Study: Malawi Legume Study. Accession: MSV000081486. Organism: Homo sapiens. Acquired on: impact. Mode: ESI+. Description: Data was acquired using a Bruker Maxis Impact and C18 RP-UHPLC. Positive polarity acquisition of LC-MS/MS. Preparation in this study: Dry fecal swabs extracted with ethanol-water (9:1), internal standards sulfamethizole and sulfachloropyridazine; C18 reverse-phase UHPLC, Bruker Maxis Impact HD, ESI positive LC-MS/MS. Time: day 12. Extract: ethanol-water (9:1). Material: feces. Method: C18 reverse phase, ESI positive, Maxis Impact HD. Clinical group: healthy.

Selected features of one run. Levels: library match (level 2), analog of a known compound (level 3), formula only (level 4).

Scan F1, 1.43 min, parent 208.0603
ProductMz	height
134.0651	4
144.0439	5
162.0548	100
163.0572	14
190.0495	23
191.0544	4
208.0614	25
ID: Likely formula C10H9NO4 ([M+H]+, ion C10H10NO4+).
Chance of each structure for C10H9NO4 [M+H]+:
2-(6-hydroxy-2-oxo-1,3-dihydroindol-3-yl)acetic acid, O=C(O)CC1C(=O)Nc2cc(O)ccc21: 0.08
2-(7-hydroxy-2-oxo-1,3-dihydroindol-3-yl)acetic acid, O=C(O)CC1C(=O)Nc2c(O)cccc21: 0.07
2-(5-hydroxy-2-oxo-1,3-dihydroindol-3-yl)acetic acid, O=C(O)CC1C(=O)Nc2ccc(O)cc21 (in silico): 0.05
none of these: 0.80

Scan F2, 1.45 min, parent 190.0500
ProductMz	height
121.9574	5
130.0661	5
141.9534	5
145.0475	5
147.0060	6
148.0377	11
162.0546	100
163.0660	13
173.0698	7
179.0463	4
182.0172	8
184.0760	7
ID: Likely formula C10H7NO3 ([M+H]+, ion C10H8NO3+).
Chance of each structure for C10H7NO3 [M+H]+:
Kynurenic acid, O=C(O)c1cc(=O)c2ccccc2[nH]1: 0.23
8-hydroxy-2-quinolinecarboxylic acid, O=C(O)c1ccc2cccc(O)c2n1: 0.05
1-methyl-2,3-dioxoindole-5-carbaldehyde, CN1C(=O)C(=O)c2cc(C=O)ccc21: 0.03
none of these: 0.69

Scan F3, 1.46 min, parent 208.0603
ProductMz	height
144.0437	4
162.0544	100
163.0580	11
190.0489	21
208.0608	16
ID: The ion is C10H10NO4+.

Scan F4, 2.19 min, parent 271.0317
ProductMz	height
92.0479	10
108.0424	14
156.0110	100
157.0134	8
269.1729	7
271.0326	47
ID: sulfamethizole, C9H10N4O2S2, [M+H]+, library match (level 2). SMILES Cc1nnc(NS(=O)(=O)c2ccc(N)cc2)s1

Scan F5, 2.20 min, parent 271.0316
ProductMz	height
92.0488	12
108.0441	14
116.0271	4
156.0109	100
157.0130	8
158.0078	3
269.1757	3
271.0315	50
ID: Assigned ions: 156.0109 C6H6NO2S+, 108.0441 C6H6NO+. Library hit: sulfamethizole; C9H10N4O2S2; [M+H]+; Cc1nnc(NS(=O)(=O)c2ccc(N)cc2)s1.

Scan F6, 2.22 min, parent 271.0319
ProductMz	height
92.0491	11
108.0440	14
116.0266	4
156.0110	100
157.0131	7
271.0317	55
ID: [M+H]+, C9H10N4O2S2, Cc1nnc(NS(=O)(=O)c2ccc(N)cc2)s1, sulfamethizole [level 2]

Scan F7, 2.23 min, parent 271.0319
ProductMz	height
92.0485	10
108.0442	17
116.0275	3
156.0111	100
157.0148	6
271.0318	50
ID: Fragment formulas: 156.0111 C6H6NO2S+, 108.0442 C6H6NO+. sulfamethizole, C9H10N4O2S2, [M+H]+, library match (level 2). SMILES c1(C)nnc(NS(=O)(=O)c2ccc(N)cc2)s1

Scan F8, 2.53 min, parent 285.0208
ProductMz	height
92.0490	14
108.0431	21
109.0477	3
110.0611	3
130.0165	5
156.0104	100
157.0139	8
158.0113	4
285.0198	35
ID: [M+H]+ of C10H9ClN4O2S: Sulfachloropyridazine, Nc1ccc(S(=O)(=O)Nc2ccc(Cl)nn2)cc1.
Chance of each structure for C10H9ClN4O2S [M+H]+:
Sulfachloropyridazine, Nc1ccc(S(=O)(=O)Nc2ccc(Cl)nn2)cc1: 0.90
Sulfaclozine, Nc1ccc(S(=O)(=O)Nc2cncc(Cl)n2)cc1: 0.04
none of these: 0.06

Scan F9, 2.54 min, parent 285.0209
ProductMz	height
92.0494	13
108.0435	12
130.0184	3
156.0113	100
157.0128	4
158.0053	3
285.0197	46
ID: C10H9ClN4O2S, seen as [M+H]+. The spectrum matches Sulfachloropyridazine, Nc1ccc(S(=O)(=O)Nc2ccc(Cl)nn2)cc1 (MSI level 2). The spectrum does not separate it from Sulfaclozine (Nc1ccc(S(=O)(=O)Nc2cncc(Cl)n2)cc1).

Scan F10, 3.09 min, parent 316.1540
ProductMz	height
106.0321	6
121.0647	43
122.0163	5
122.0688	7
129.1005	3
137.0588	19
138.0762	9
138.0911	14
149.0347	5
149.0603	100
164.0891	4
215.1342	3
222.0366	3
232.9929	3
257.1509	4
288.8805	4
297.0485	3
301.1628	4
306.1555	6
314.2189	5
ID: Peaks explained: 149.0603 C9H9O2+, 137.0588 C8H9O2+, 121.0647 C8H9O+. Likely formula C18H21NO4 ([M+H]+, ion C18H22NO4+).
Chance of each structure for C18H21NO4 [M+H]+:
Cephalotaxine, COC1=CC23CCCN2CCc2cc4c(cc2C3C1O)OCO4: 0.10
none of these: 0.90

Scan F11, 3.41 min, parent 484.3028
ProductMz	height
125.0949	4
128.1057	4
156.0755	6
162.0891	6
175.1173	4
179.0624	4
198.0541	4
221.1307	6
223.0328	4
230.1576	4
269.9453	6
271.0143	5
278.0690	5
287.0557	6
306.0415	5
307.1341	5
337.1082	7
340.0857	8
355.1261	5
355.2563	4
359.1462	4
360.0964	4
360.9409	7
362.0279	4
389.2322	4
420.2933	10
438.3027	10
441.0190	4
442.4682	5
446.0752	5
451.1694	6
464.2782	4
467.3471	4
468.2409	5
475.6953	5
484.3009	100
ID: Unassigned.

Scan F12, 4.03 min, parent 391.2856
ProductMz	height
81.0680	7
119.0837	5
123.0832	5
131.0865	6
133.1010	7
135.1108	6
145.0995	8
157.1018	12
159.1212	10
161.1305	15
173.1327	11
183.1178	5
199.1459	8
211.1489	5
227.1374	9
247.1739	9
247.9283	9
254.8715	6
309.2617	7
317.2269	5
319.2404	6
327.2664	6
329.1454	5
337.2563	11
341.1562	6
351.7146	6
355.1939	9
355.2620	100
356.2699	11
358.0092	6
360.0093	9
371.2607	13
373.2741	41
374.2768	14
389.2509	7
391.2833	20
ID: The ion is C24H39O4+.
Chance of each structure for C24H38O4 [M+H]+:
3a,7k-chenodeoxy-cholic-acid, CC(CCC(=O)O)C1CCC2C3C(=O)CC4CC(O)CCC4(C)C3CCC12C: 0.07
3beta-Hydroxy-11-oxo-5beta-cholan-24-oic Acid, CC(CCC(=O)O)C1CCC2C3CCC4CC(O)CCC4(C)C3C(=O)CC12C: 0.03
none of these: 0.90

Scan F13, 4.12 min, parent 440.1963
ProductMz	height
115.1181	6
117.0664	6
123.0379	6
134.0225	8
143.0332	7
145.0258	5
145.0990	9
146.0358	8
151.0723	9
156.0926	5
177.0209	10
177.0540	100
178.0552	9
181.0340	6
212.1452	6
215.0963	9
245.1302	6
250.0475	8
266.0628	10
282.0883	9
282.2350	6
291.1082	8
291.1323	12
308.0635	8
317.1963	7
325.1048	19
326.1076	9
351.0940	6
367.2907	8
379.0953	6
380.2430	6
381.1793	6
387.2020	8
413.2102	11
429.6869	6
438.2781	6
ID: No confident match or formula.

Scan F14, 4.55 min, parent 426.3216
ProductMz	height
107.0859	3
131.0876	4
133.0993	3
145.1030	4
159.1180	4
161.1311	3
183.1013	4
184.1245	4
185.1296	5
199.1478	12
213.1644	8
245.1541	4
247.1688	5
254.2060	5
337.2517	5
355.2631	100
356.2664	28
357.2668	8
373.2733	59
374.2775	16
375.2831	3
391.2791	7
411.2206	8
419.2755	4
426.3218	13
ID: Main product ions: 373.2733 C24H37O3+, 355.2631 C24H35O2+. [M+NH4]+ of C24H40O5: cholic acid, CC(CCC(=O)O)C1CCC2C3C(O)CC4CC(O)CCC4(C)C3CC(O)C12C, or an isomer much like it.
Chance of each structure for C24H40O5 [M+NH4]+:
cholic acid, CC(CCC(=O)O)C1CCC2C3C(O)CC4CC(O)CCC4(C)C3CC(O)C12C: 0.43
Muricholic acid, CC(CCC(=O)O)C1CCC2C3C(O)C(O)C4CC(O)CCC4(C)C3CCC12C: 0.10
CC(CCC(=O)O)C1C(O)CC2C3C(O)CC4CCCCC4(C)C3CC(O)C21C: 0.07
CC(CCC(=O)O)C1CC(O)C2C3CCC4CC(O)CCC4(C)C3C(O)CC12C: 0.05
1,3,12-Trihydroxycholan-24-oic acid, CC(CCC(=O)O)C1CCC2C3CCC4CC(O)CC(O)C4(C)C3CC(O)C12C: 0.04
none of these: 0.31

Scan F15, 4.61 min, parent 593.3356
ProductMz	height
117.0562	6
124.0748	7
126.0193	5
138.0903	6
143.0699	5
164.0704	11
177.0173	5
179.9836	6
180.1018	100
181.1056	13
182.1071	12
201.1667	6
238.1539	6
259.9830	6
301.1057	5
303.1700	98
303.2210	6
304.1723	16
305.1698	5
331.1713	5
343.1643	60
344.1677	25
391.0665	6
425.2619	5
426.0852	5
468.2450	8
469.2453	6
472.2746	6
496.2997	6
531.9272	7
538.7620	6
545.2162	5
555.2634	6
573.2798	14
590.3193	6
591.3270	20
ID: Fragment formulas: 303.1700 C17H23N2O3+, 180.1018 C10H14NO2+. Likely formula C33H44N4O6 ([M+H]+, ion C33H45N4O6+). Likely class: Tetrapyrroles and derivatives.
Chance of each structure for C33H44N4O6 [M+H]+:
Urobilinogen, CCC1=C(C)C(Cc2[nH]c(Cc3[nH]c(CC4NC(=O)C(C)=C4CC)c(C)c3CCC(=O)O)c(CCC(=O)O)c2C)NC1=O: 0.47
CCC1=C(C)C(Cc2[nH]c(Cc3[nH]c(CC4NC(=O)C(CC)=C4C)c(C)c3CCC(=O)O)c(CCC(=O)O)c2C)NC1=O: 0.14
none of these: 0.39

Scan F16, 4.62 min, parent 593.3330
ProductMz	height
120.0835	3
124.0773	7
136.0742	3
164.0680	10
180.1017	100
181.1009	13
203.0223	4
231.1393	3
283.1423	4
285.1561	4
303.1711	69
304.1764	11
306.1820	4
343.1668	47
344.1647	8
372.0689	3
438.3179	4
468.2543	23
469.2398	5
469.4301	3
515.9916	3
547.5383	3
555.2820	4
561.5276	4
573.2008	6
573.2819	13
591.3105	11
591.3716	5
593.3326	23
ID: Likely formula C33H44N4O6 ([M+H]+, ion C33H45N4O6+).
Chance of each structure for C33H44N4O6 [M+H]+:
Urobilinogen, CCC1=C(C)C(Cc2[nH]c(Cc3[nH]c(CC4NC(=O)C(C)=C4CC)c(C)c3CCC(=O)O)c(CCC(=O)O)c2C)NC1=O: 0.47
CCC1=C(C)C(Cc2[nH]c(Cc3[nH]c(CC4NC(=O)C(CC)=C4C)c(C)c3CCC(=O)O)c(CCC(=O)O)c2C)NC1=O: 0.14
none of these: 0.39

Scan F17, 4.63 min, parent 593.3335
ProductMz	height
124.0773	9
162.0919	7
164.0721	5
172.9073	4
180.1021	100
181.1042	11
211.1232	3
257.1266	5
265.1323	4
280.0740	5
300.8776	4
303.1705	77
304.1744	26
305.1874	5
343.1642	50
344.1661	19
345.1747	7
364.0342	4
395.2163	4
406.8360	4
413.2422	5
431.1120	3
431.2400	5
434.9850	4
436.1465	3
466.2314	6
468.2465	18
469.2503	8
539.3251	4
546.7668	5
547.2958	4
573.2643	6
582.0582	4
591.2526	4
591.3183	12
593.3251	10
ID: Main product ions: 468.2465 C26H34N3O5+, 466.2314 C26H32N3O5+, 343.1642 C19H23N2O4+, 303.1705 C17H23N2O3+, 180.1021 C10H14NO2+, 162.0919 C10H12NO+. Likely formula C33H44N4O6 ([M+H]+, ion C33H45N4O6+).
Chance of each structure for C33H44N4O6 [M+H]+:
Urobilinogen, CCC1=C(C)C(Cc2[nH]c(Cc3[nH]c(CC4NC(=O)C(C)=C4CC)c(C)c3CCC(=O)O)c(CCC(=O)O)c2C)NC1=O: 0.47
CCC1=C(C)C(Cc2[nH]c(Cc3[nH]c(CC4NC(=O)C(CC)=C4C)c(C)c3CCC(=O)O)c(CCC(=O)O)c2C)NC1=O: 0.14
none of these: 0.39

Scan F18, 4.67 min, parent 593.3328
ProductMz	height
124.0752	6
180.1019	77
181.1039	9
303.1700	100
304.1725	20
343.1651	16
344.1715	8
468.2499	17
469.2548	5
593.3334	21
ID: Peaks explained: 343.1651 C19H23N2O4+, 303.1700 C17H23N2O3+, 180.1019 C10H14NO2+, 124.0752 C7H10NO+. Likely formula C33H44N4O6 ([M+H]+, ion C33H45N4O6+).
Chance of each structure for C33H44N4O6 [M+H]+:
Urobilinogen, CCC1=C(C)C(Cc2[nH]c(Cc3[nH]c(CC4NC(=O)C(C)=C4CC)c(C)c3CCC(=O)O)c(CCC(=O)O)c2C)NC1=O: 0.47
CCC1=C(C)C(Cc2[nH]c(Cc3[nH]c(CC4NC(=O)C(CC)=C4C)c(C)c3CCC(=O)O)c(CCC(=O)O)c2C)NC1=O: 0.14
none of these: 0.39
